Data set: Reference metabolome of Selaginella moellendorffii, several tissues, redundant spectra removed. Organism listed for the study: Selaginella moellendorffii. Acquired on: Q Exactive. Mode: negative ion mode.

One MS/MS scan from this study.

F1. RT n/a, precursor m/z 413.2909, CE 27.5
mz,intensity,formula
59.0137,100,C2H3O2-
Likely formula C23H42O6 ([M-H]-, ion C23H41O6-).
